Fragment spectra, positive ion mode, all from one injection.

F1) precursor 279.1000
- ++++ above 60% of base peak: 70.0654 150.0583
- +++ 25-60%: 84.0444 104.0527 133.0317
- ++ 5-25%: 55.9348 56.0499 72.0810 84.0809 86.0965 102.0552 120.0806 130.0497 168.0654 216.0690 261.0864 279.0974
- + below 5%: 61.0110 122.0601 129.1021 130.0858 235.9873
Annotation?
Best structure, with high confidence: gamma-Glutamylmethionine, CSCCC(NC(=O)CCC(N)C(=O)O)C(=O)O (C10H18N2O5S, [M+H]+). Likely class: Carboxylic acids and derivatives. Retention time: 28 s.
Ranked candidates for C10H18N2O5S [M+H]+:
  gamma-Glutamylmethionine, CSCCC(NC(=O)CCC(N)C(=O)O)C(=O)O 0.96
  not listed 0.04
Peak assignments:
  56.0499 = C3H6N+
  70.0654 = C4H8N+
  72.0810 = C4H10N+
  84.0444 = C4H6NO+
  84.0809 = C5H10N+
  86.0965 = C5H12N+
  102.0552 = C4H8NO2+ (piece *CCC(N)C(=O)O)
  104.0527 = C4H10NS+
  120.0806 = C8H10N+
  129.1021 = C6H13N2O+
  130.0497 = C5H8NO3+ (piece *C(=O)CCC(N)C(=O)O)
  133.0317 = C5H9O2S+ (piece *C(CCSC)C(=O)O)
  150.0583 = C5H12NO2S+ (piece *NC(CCSC)C(=O)O)
  168.0654 = C8H10NO3+
  216.0690 = C9H14NO3S+

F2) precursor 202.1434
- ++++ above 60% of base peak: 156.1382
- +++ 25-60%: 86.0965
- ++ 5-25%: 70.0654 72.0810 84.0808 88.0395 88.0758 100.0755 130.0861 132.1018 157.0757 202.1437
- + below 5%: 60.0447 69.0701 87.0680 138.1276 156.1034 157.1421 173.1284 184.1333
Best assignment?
Ion C10H20NO3+, likely [M+H]+ of C10H19NO3; structure open. Likely class: Carboxylic acids and derivatives. Retention time: 29 s.
Ranked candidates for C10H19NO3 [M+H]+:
  CC(=O)C(C)NC(CC(C)C)C(=O)O (in silico) 0.08
  CCC(C)C(NC(C)C(C)=O)C(=O)O (in silico) 0.07
  not listed 0.85
Peak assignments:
  69.0701 = C5H9+
  70.0654 = C4H8N+
  72.0810 = C4H10N+
  84.0808 = C5H10N+
  86.0965 = C5H12N+
  88.0395 = C3H6NO2+
  88.0758 = C4H10NO+
  100.0755 = C5H10NO+
  130.0861 = C6H12NO2+
  132.1018 = C6H14NO2+
  156.1382 = C9H18NO+
  202.1437 = C10H20NO3+ (precursor)

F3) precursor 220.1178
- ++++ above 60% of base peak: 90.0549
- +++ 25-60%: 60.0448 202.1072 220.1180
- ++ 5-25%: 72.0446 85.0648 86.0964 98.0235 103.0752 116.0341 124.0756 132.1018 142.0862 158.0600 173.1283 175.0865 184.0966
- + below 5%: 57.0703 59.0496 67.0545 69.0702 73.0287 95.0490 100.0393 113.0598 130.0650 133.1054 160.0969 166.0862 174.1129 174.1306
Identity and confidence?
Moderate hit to pantothenic acid, CC(C)(CO)C(O)C(=O)NCCC(=O)O; C9H17NO5 as [M+H]+. The formula is firmer than the structure. Class: Organic oxygen compounds > Organooxygen compounds. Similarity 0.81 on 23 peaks. Retention time: 31 s.
Peak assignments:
  57.0703 = C4H9+
  59.0496 = C3H7O+
  67.0545 = C5H7+
  69.0702 = C5H9+
  72.0446 = C3H6NO+
  73.0287 = C3H5O2+
  85.0648 = C5H9O+
  86.0964 = C5H12N+
  90.0549 = C3H8NO2+
  95.0490 = C6H7O+
  98.0235 = C4H4NO2+
  100.0393 = C4H6NO2+
  103.0752 = C5H11O2+
  113.0598 = C6H9O2+
  116.0341 = C4H6NO3+
  124.0756 = C7H10NO+
  142.0862 = C7H12NO2+
  160.0969 = C7H14NO3+
  166.0862 = C9H12NO2+
  174.1129 = C8H16NO3+
  184.0966 = C9H14NO3+
  202.1072 = C9H16NO4+
  220.1180 = C9H18NO5+ (precursor)

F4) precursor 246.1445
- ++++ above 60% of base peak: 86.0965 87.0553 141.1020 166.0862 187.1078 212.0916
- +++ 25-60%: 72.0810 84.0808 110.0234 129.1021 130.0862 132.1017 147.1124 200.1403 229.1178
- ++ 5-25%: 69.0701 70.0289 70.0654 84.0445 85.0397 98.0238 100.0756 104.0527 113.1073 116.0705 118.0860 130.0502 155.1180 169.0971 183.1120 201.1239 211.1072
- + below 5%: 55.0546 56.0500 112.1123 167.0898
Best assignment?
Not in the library, but it fragments like aspartylleucine (CC(C)CC(NC(=O)C(N)CC(=O)O)C(=O)O) offset by -0.9840 = +HN -O. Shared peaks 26, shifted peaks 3. Ion C10H20N3O4+, neutral C10H19N3O4. The formula is firmer than the structure. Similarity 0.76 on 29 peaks. Retention time: 32 s.
Peak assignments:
  56.0500 = C3H6N+
  69.0701 = C5H9+
  70.0289 = C3H4NO+
  70.0654 = C4H8N+
  72.0810 = C4H10N+
  84.0445 = C4H6NO+
  84.0808 = C5H10N+
  85.0397 = C3H5N2O+
  86.0965 = C5H12N+
  87.0553 = C3H7N2O+
  98.0238 = C4H4NO2+
  110.0234 = C5H4NO2+
  113.1073 = C6H13N2+
  116.0705 = C5H10NO2+
  129.1021 = C6H13N2O+
  132.1017 = C6H14NO2+
  141.1020 = C7H13N2O+
  155.1180 = C8H15N2O+
  166.0862 = C9H12NO2+
  169.0971 = C8H13N2O2+
  183.1120 = C9H15N2O2+
  187.1078 = C8H15N2O3+
  201.1239 = C9H17N2O3+
  211.1072 = C10H15N2O3+
  229.1178 = C10H17N2O4+

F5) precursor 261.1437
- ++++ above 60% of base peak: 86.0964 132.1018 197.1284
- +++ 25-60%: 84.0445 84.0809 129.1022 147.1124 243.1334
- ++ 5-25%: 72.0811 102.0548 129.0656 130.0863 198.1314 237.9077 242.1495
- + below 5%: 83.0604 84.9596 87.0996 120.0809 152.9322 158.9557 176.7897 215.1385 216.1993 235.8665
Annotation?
Ion C11H21N2O5+, likely [M+H]+ of C11H20N2O5; structure open. Likely class: Carboxylic acids and derivatives. Retention time: 37 s.
Ranked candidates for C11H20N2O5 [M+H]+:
  Glu-Leu, CC(C)CC(NC(=O)C(N)CCC(=O)O)C(=O)O 0.19
  glutamylisoleucine, CCC(C)C(NC(=O)C(N)CCC(=O)O)C(=O)O 0.10
  not listed 0.71
Peak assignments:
  72.0811 = C4H10N+
  83.0604 = C4H7N2+
  84.0445 = C4H6NO+
  84.0809 = C5H10N+
  86.0964 = C5H12N+
  102.0548 = C4H8NO2+
  120.0809 = C8H10N+
  129.0656 = C5H9N2O2+
  129.1022 = C6H13N2O+
  130.0863 = C6H12NO2+
  132.1018 = C6H14NO2+
  147.1124 = C6H15N2O2+
  197.1284 = C10H17N2O2+
  215.1385 = C10H19N2O3+
  243.1334 = C11H19N2O4+

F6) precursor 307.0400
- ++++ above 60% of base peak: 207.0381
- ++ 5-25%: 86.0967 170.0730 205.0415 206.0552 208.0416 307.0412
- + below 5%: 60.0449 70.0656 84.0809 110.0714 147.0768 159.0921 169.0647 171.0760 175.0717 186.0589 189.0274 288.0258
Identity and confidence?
Unknown. Retention time: 37 s.

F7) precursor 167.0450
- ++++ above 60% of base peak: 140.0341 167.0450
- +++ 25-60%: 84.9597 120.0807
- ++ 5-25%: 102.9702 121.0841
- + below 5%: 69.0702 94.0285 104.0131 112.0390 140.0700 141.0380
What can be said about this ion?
Ion C7H7N2O3+, likely [M+H]+ of C7H6N2O3; structure open. Retention time: 39 s.
Peak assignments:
  140.0341 = C6H6NO3+
  167.0450 = C7H7N2O3+ (precursor)

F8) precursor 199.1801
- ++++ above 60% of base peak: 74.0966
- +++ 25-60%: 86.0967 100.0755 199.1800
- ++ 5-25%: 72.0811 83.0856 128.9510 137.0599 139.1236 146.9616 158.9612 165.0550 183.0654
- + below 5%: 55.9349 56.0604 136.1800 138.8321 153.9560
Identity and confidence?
Ion C11H23N2O+, likely [M+H]+ of C11H22N2O; structure open. Likely class: Organic carbonic acids and derivatives. Retention time: 42 s.
Ranked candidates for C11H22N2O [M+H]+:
  3-cyclohexyl-1,1-diethylurea, CCN(CC)C(=O)NC1CCCCC1 0.17
  not listed 0.83
Peak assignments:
  72.0811 = C4H10N+
  74.0966 = C4H12N+
  83.0856 = C6H11+
  86.0967 = C5H12N+
  100.0755 = C5H10NO+
  139.1236 = C8H15N2+
  199.1800 = C11H23N2O+ (precursor)

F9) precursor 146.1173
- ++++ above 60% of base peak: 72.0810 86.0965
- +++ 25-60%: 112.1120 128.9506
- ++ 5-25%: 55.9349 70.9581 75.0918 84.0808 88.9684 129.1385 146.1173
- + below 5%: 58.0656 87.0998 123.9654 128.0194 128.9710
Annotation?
Ion formula C7H16NO2+; adduct and structure open. Retention time: 47 s.
Peak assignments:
  58.0656 = C3H8N+
  72.0810 = C4H10N+
  84.0808 = C5H10N+
  86.0965 = C5H12N+
  146.1173 = C7H16NO2+ (precursor)

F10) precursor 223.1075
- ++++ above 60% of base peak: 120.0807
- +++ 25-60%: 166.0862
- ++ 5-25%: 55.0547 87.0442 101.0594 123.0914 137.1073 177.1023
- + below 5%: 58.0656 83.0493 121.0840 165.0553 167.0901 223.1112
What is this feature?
Level 3: C11H14N2O3 | [M+H]+ | Glycyl-L-phenylalanine or isomer | NCC(=O)NC(Cc1ccccc1)C(=O)O. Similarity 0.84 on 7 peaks. Retention time: 48 s.
Peak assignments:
  58.0656 = C3H8N+
  120.0807 = C8H10N+
  165.0553 = C9H9O3+
  166.0862 = C9H12NO2+
  177.1023 = C10H13N2O+

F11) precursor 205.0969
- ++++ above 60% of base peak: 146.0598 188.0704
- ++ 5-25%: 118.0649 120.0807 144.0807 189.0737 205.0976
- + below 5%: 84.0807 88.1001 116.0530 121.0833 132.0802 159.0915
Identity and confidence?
C11H12N2O2, seen as [M+H]+. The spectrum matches Tryptophan, NC(Cc1c[nH]c2ccccc12)C(=O)O (MSI level 2). The spectrum does not separate it from O=C(O)CNCc1c[nH]c2ccccc12. Compound class: Indoles and derivatives. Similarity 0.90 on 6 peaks. Retention time: 49 s.
Peak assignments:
  118.0649 = C8H8N+
  132.0802 = C9H10N+
  144.0807 = C10H10N+
  146.0598 = C9H8NO+
  159.0915 = C10H11N2+
  188.0704 = C11H10NO2+
  205.0976 = C11H13N2O2+ (precursor)

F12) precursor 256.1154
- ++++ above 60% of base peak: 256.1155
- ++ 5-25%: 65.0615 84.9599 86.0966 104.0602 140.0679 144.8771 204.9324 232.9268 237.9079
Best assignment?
No annotation. Retention time: 52 s.

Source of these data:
Source: Rattus norvegicus
MS platform: Q Exactive
Preparation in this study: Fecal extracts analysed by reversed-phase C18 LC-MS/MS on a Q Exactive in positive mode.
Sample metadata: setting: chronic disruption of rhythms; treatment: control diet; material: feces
Title: ONR Primary - Rat - fecal
Keywords: ONR, Stool, metabolomics, sleep, GNPS
